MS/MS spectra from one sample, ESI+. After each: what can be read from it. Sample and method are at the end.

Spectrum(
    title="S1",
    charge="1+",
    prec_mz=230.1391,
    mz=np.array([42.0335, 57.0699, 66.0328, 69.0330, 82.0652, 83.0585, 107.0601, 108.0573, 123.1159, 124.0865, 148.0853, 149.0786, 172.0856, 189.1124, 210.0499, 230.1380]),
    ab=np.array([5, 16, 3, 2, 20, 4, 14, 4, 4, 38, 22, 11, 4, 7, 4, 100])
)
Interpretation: The ion is C12H16N5+. Estimated probability 0.94. Elutes at 133.0 min.
Peaks: 230.1380 C12H16N5+ precursor; 189.1124 C10H13N4+ (C2H3N lost); 172.0856 C10H10N3+ (C2H6N2 lost); 124.0865 C6H10N3+; 107.0601 C6H7N2+; 82.0652 C5H8N+; 66.0328 C4H4N+; 57.0699 C4H9+; 42.0335 C2H4N+

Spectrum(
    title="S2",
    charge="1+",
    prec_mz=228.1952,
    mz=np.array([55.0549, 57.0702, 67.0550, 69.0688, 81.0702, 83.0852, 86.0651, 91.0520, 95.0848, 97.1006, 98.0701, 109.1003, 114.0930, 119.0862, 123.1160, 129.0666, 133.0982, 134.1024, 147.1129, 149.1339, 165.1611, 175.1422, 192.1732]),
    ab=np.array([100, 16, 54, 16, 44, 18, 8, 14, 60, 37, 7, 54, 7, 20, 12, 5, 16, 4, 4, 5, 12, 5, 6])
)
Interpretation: The ion is C13H26NO2+. Estimated probability 1.00. Elutes at 133.1 min.
Peaks: 192.1732 C13H22N+ (2 H2O lost); 123.1160 C9H15+; 119.0862 C9H11+; 109.1003 C8H13+; 97.1006 C7H13+; 95.0848 C7H11+; 83.0852 C6H11+; 81.0702 C6H9+; 69.0688 C5H9+; 67.0550 C5H7+; 57.0702 C4H9+; 55.0549 C4H7+

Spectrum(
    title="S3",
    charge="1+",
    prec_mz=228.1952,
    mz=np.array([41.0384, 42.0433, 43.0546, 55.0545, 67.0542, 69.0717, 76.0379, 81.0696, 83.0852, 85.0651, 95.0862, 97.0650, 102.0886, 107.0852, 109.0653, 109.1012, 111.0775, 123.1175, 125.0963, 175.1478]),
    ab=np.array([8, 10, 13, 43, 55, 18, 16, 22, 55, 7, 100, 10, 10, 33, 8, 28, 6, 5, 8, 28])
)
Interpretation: The ion is C13H26NO2+. Estimated probability 1.00. Elutes at 133.1 min.
Peaks: 175.1478 C13H19+ (2 H2O + NH3 lost); 125.0963 C8H13O+; 123.1175 C9H15+; 109.1012 C8H13+; 109.0653 C7H9O+; 107.0852 C8H11+; 97.0650 C6H9O+; 95.0862 C7H11+; 85.0651 C5H9O+; 83.0852 C6H11+; 81.0696 C6H9+; 67.0542 C5H7+; 55.0545 C4H7+; 43.0546 C3H7+; 41.0384 C3H5+

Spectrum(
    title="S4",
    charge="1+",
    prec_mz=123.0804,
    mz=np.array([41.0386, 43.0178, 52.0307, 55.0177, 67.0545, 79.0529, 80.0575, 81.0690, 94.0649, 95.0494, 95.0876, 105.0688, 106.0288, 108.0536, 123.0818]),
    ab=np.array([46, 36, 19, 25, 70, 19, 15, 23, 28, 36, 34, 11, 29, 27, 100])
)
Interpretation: The ion is C8H11O+. Estimated probability 0.98. Elutes at 133.1 min.
Peaks: 123.0818 C8H11O+ precursor; 105.0688 C8H9+ (H2O lost); 95.0494 C6H7O+ (C2H4 lost); 81.0690 C6H9+ (C2H2O lost); 67.0545 C5H7+ (C3H4O lost); 55.0177 C3H3O+ (C5H8 lost); 43.0178 C2H3O+ (C6H8 lost); 41.0386 C3H5+ (C5H6O lost)
Structure candidates for C8H10O [M+H]+, most likely first: 13% 4-methylcyclohepta-1,3,6-trien-1-ol, CC1=CC=C(O)C=CC1; 3% 7-methylcyclohepta-1,4,6-trien-1-ol, CC1=CC=CCC=C1O; 84% other

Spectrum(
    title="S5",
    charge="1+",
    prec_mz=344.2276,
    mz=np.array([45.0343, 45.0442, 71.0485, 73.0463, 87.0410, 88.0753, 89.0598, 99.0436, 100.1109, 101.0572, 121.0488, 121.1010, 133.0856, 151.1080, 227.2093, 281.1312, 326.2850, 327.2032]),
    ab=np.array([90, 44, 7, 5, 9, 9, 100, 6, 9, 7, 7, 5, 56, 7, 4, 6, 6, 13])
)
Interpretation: C14H30O8, seen as [M+NH4]+; assigned to heptaethylene glycol, OCCOCCOCCOCCOCCOCCOCCO. Class: Organooxygen compounds. Estimated probability 0.94. Elutes at 133.2 min.
Peaks: 327.2032 C14H31O8+ (NH3 lost); 133.0856 C6H13O3+; 121.1010 C9H13+; 121.0488 C4H9O4+; 99.0436 C5H7O2+; 89.0598 C4H9O2+; 71.0485 C4H7O+; 45.0343 C2H5O+
Structure candidates for C14H30O8 [M+NH4]+, most likely first: 94% heptaethylene glycol, OCCOCCOCCOCCOCCOCCOCCO; 6% other

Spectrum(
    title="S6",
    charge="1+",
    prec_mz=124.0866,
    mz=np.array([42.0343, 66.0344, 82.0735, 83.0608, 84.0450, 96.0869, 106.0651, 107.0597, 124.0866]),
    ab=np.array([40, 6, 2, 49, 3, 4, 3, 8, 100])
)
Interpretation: The ion is C6H10N3+. Estimated probability 1.00. Elutes at 133.2 min.
Peaks: 124.0866 C6H10N3+ precursor; 107.0597 C6H7N2+ (NH3 lost); 83.0608 C4H7N2+ (C2H3N lost); 66.0344 C4H4N+ (C2H6N2 lost); 42.0343 C2H4N+ (C4H6N2 lost)

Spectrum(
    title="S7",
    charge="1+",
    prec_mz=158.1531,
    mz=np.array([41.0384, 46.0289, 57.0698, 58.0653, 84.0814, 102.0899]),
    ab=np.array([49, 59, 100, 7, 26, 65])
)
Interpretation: Ion C9H20NO+, likely [M+H]+ of C9H19NO; structure open. Estimated probability 0.99. Elutes at 133.2 min.
Peaks: 84.0814 C5H10N+ (C4H10O lost); 58.0653 C3H8N+; 57.0698 C4H9+; 46.0289 CH4NO+; 41.0384 C3H5+

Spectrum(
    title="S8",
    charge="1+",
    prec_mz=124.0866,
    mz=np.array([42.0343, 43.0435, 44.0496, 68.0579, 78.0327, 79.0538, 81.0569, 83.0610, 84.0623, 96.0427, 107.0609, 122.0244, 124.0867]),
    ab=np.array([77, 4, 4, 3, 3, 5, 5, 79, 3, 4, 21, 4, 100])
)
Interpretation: The ion is C6H10N3+. Estimated probability 1.00. Elutes at 133.2 min.
Peaks: 124.0867 C6H10N3+ precursor; 107.0609 C6H7N2+ (NH3 lost); 83.0610 C4H7N2+ (C2H3N lost); 78.0327 C5H4N+ (CH6N2 lost); 44.0496 C2H6N+ (C4H4N2 lost); 42.0343 C2H4N+ (C4H6N2 lost)

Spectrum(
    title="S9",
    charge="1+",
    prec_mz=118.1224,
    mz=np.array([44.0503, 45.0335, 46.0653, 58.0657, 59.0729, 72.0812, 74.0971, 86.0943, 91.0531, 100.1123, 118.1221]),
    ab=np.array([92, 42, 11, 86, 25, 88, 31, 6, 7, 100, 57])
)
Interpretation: C6H15NO, seen as [M+H]+. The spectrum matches N,N-Diethylethanolamine, CCN(CC)CCO (MSI level 2). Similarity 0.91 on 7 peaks. Elutes at 133.3 min.
Peaks: 118.1221 C6H16NO+ precursor; 100.1123 C6H14N+ (H2O lost); 74.0971 C4H12N+ (C2H4O lost); 72.0812 C4H10N+ (C2H6O lost); 58.0657 C3H8N+ (C3H8O lost); 46.0653 C2H8N+ (C4H8O lost); 45.0335 C2H5O+ (C4H11N lost); 44.0503 C2H6N+ (C4H10O lost)

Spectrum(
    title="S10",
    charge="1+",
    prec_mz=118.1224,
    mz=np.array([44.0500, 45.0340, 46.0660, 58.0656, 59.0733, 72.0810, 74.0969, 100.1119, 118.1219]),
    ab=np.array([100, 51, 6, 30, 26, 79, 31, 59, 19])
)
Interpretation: Neutral formula C6H15NO ([M+H]+); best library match N,N-Diethylethanolamine, SMILES CCN(CC)CCO. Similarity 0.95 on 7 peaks. Elutes at 133.3 min.
Peaks: 118.1219 C6H16NO+ precursor; 100.1119 C6H14N+ (H2O lost); 74.0969 C4H12N+ (C2H4O lost); 72.0810 C4H10N+ (C2H6O lost); 58.0656 C3H8N+ (C3H8O lost); 46.0660 C2H8N+ (C4H8O lost); 45.0340 C2H5O+ (C4H11N lost); 44.0500 C2H6N+ (C4H10O lost)

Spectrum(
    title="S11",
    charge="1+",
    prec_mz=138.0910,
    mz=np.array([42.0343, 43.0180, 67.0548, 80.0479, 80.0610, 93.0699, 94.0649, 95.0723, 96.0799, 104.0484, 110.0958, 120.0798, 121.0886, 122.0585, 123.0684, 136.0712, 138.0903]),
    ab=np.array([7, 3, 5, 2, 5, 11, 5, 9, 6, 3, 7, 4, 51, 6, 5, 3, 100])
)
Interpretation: Ion C8H12NO+, likely [M+H]+ of C8H11NO; structure open. Estimated probability 0.72. Elutes at 133.3 min.
Peaks: 138.0903 C8H12NO+ precursor; 121.0886 C8H11N+•; 120.0798 C8H10N+ (H2O lost); 110.0958 C7H12N+ (CO lost); 104.0484 C7H6N+ (CH6O lost); 96.0799 C6H10N+ (C2H2O lost); 94.0649 C6H8N+ (C2H4O lost); 93.0699 C7H9+ (CH3NO lost); 67.0548 C5H7+ (C3H5NO lost); 43.0180 C2H3O+ (C6H9N lost); 42.0343 C2H4N+ (C6H8O lost)
Structure candidates, most likely first: 25% 2,4,6-Trimethylpyridine 1-oxide, Cc1cc(C)[n+]([O-])c(C)c1 as [M+H]+; 13% 1-hydroxy-2,4,5-trimethylpyridin-1-ium, Cc1cc(C)[n+](O)cc1C as [M]+; 9% 1-hydroxy-2,3,6-trimethylpyridin-1-ium, Cc1ccc(C)[n+](O)c1C as [M]+; 7% 1-hydroxy-2,3,4-trimethylpyridin-1-ium, Cc1cc[n+](O)c(C)c1C as [M]+; 4% 2,3,5-trimethyl-1-oxidopyridin-1-ium, Cc1cc(C)c(C)[n+]([O-])c1 as [M+H]+; 42% other

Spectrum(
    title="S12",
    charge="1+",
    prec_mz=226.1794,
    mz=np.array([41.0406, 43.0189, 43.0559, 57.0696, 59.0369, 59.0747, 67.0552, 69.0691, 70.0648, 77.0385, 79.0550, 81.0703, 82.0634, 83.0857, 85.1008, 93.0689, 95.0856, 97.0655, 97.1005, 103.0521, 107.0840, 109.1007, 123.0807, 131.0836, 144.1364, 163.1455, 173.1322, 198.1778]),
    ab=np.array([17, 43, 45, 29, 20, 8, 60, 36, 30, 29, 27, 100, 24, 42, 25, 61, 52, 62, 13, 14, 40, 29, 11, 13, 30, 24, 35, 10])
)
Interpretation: The ion is C13H24NO2+. Estimated probability 1.00. Elutes at 133.3 min.
Peaks: 173.1322 C13H17+ (2 H2O + NH3 lost); 123.0807 C8H11O+; 109.1007 C8H13+; 97.1005 C7H13+; 97.0655 C6H9O+; 95.0856 C7H11+; 93.0689 C7H9+; 85.1008 C6H13+; 83.0857 C6H11+; 81.0703 C6H9+; 79.0550 C6H7+; 77.0385 C6H5+; 70.0648 C4H8N+; 69.0691 C5H9+; 67.0552 C5H7+; 57.0696 C4H9+; 43.0189 C2H3O+

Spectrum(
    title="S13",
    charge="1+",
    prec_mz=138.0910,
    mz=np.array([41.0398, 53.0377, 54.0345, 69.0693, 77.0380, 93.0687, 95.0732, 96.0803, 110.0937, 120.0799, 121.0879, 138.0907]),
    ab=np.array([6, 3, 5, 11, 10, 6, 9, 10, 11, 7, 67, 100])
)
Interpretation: Ion C8H12NO+, likely [M+H]+ of C8H11NO; structure open. Estimated probability 0.73. Elutes at 133.3 min.
Peaks: 138.0907 C8H12NO+ precursor; 121.0879 C8H11N+•; 120.0799 C8H10N+ (H2O lost); 96.0803 C6H10N+ (C2H2O lost); 93.0687 C7H9+ (CH3NO lost); 77.0380 C6H5+ (C2H7NO lost); 69.0693 C5H9+ (C3H3NO lost); 54.0345 C3H4N+ (C5H8O lost); 53.0377 C4H5+ (C4H7NO lost)
Structure candidates, most likely first: 25% 2,4,6-Trimethylpyridine 1-oxide, Cc1cc(C)[n+]([O-])c(C)c1 as [M+H]+; 13% 1-hydroxy-2,4,5-trimethylpyridin-1-ium, Cc1cc(C)[n+](O)cc1C as [M]+; 9% 1-hydroxy-2,3,6-trimethylpyridin-1-ium, Cc1ccc(C)[n+](O)c1C as [M]+; 7% 1-hydroxy-2,3,4-trimethylpyridin-1-ium, Cc1cc[n+](O)c(C)c1C as [M]+; 4% 2,3,5-trimethyl-1-oxidopyridin-1-ium, Cc1cc(C)c(C)[n+]([O-])c1 as [M+H]+; 42% other

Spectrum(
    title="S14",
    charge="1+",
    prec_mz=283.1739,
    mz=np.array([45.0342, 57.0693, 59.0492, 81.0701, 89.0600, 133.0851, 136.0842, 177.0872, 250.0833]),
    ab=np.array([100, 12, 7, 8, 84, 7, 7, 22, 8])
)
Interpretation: C12H26O7, seen as [M+H]+; assigned to Hexaethylene glycol, OCCOCCOCCOCCOCCOCCO. Estimated probability 0.94. Elutes at 133.4 min.
Peaks: 133.0851 C6H13O3+; 89.0600 C4H9O2+; 81.0701 C6H9+; 59.0492 C3H7O+; 57.0693 C4H9+; 45.0342 C2H5O+
Structure candidates for C12H26O7 [M+H]+, most likely first: 94% Hexaethylene glycol, OCCOCCOCCOCCOCCOCCO; 6% other

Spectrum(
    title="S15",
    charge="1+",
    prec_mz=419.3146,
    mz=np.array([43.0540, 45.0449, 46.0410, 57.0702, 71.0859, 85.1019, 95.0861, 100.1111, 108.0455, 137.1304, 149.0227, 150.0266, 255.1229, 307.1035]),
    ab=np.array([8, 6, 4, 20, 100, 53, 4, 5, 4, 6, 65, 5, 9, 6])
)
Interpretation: Putatively Bis(3,5,5-trimethylhexyl) phthalate (C26H42O4, [M+H]+): CC(CCOC(=O)c1ccccc1C(=O)OCCC(C)CC(C)(C)C)CC(C)(C)C The isomer Maxacalcitol (C=C1C(=CC=C2CCCC3(C)C2CCC3C(C)OCCC(C)(C)O)CC(O)CC1O) fits about as well. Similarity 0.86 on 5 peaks. Elutes at 133.4 min.
Peaks: 149.0227 C8H5O3+; 85.1019 C6H13+; 71.0859 C5H11+; 57.0702 C4H9+; 43.0540 C3H7+

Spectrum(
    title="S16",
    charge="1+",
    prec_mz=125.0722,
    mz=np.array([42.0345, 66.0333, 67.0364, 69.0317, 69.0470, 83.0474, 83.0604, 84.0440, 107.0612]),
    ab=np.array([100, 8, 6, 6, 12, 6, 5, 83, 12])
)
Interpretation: The ion is C6H9N2O+. Estimated probability 0.91. Elutes at 133.4 min.
Peaks: 107.0612 C6H7N2+ (H2O lost); 84.0440 C4H6NO+ (C2H3N lost); 83.0604 C4H7N2+ (C2H2O lost); 66.0333 C4H4N+ (C2H5NO lost); 42.0345 C2H4N+ (C4H5NO lost)

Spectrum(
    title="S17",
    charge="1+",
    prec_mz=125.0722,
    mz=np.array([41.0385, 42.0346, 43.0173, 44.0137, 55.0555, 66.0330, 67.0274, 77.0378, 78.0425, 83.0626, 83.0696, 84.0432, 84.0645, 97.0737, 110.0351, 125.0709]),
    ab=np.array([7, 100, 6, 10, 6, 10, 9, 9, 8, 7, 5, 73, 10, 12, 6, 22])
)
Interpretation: The ion is C6H9N2O+. Estimated probability 0.91. Elutes at 133.5 min.
Peaks: 125.0709 C6H9N2O+ precursor; 84.0432 C4H6NO+ (C2H3N lost); 66.0330 C4H4N+ (C2H5NO lost); 44.0137 CH2NO+ (C5H7N lost); 43.0173 C2H3O+ (C4H6N2 lost); 42.0346 C2H4N+ (C4H5NO lost); 41.0385 C3H5+ (C3H4N2O lost)

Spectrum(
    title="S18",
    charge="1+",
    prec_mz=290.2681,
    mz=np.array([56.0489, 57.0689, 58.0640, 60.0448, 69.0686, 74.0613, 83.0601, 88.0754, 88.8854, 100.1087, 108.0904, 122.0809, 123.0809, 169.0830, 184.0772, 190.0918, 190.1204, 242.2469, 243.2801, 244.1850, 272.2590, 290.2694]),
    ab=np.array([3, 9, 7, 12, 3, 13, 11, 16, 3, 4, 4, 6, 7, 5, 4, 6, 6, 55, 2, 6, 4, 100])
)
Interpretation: The ion is C16H36NO3+. Estimated probability 0.99. Elutes at 133.5 min.
Peaks: 290.2694 C16H36NO3+ precursor; 272.2590 C16H34NO2+ (H2O lost); 242.2469 C15H32NO+ (CH4O2 lost); 123.0809 C8H11O+; 122.0809 C4H12NO3+; 88.0754 C4H10NO+; 69.0686 C5H9+; 60.0448 C2H6NO+; 58.0640 C3H8N+; 57.0689 C4H9+; 56.0489 C3H6N+

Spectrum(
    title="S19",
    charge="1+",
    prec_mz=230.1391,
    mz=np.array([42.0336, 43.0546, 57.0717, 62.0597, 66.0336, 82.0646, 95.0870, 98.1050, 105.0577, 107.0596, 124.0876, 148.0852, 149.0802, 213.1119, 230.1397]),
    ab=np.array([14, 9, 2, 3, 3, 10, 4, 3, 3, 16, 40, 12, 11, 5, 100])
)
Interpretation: The ion is C12H16N5+. Estimated probability 0.94. Elutes at 133.6 min.
Peaks: 230.1397 C12H16N5+ precursor; 213.1119 C12H13N4+ (NH3 lost); 124.0876 C6H10N3+; 107.0596 C6H7N2+; 82.0646 C5H8N+; 66.0336 C4H4N+; 43.0546 C3H7+; 42.0336 C2H4N+

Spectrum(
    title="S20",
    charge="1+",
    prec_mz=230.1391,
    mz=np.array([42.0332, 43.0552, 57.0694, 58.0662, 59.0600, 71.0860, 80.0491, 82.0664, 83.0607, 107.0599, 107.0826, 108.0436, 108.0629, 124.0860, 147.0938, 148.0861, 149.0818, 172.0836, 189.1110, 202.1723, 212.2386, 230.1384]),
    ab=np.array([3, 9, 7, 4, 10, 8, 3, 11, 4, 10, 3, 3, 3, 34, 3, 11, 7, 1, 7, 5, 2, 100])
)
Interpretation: The ion is C12H16N5+. Estimated probability 0.94. Elutes at 133.6 min.
Peaks: 230.1384 C12H16N5+ precursor; 149.0818 C7H9N4+ (C5H7N lost); 148.0861 C8H10N3+ (C4H6N2 lost); 124.0860 C6H10N3+; 107.0599 C6H7N2+; 83.0607 C4H7N2+; 80.0491 C5H6N+; 71.0860 C5H11+; 59.0600 C2H7N2+; 58.0662 C3H8N+; 57.0694 C4H9+; 43.0552 C3H7+; 42.0332 C2H4N+

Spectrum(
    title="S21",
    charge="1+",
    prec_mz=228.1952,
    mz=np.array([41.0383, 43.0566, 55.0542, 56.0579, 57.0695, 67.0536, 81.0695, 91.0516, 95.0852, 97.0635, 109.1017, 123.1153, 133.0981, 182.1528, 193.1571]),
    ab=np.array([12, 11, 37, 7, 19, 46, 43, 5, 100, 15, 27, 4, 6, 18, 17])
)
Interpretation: The ion is C13H26NO2+. Estimated probability 1.00. Elutes at 133.6 min.
Peaks: 193.1571 C13H21O+ (H2O + NH3 lost); 182.1528 C11H20NO+ (C2H6O lost); 109.1017 C8H13+; 97.0635 C6H9O+; 95.0852 C7H11+; 81.0695 C6H9+; 67.0536 C5H7+; 57.0695 C4H9+; 55.0542 C4H7+; 41.0383 C3H5+

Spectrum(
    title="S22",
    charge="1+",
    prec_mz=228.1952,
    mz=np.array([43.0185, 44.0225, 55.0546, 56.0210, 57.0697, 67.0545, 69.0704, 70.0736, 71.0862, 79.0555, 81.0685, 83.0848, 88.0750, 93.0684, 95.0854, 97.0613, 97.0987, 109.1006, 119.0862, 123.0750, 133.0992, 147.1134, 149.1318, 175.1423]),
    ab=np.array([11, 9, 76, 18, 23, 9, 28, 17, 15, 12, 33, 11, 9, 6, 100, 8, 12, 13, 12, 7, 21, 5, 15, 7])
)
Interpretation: The ion is C13H26NO2+. Estimated probability 0.98. Elutes at 133.6 min.
Peaks: 149.1318 C11H17+ (C2H9NO2 lost); 119.0862 C9H11+; 109.1006 C8H13+; 95.0854 C7H11+; 88.0750 C4H10NO+; 83.0848 C6H11+; 71.0862 C5H11+; 69.0704 C5H9+; 67.0545 C5H7+; 57.0697 C4H9+; 55.0546 C4H7+; 43.0185 C2H3O+

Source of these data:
Sample origin: Homo sapiens
Mass spectrometer: 6545 Q-TOF LC/MS
Project: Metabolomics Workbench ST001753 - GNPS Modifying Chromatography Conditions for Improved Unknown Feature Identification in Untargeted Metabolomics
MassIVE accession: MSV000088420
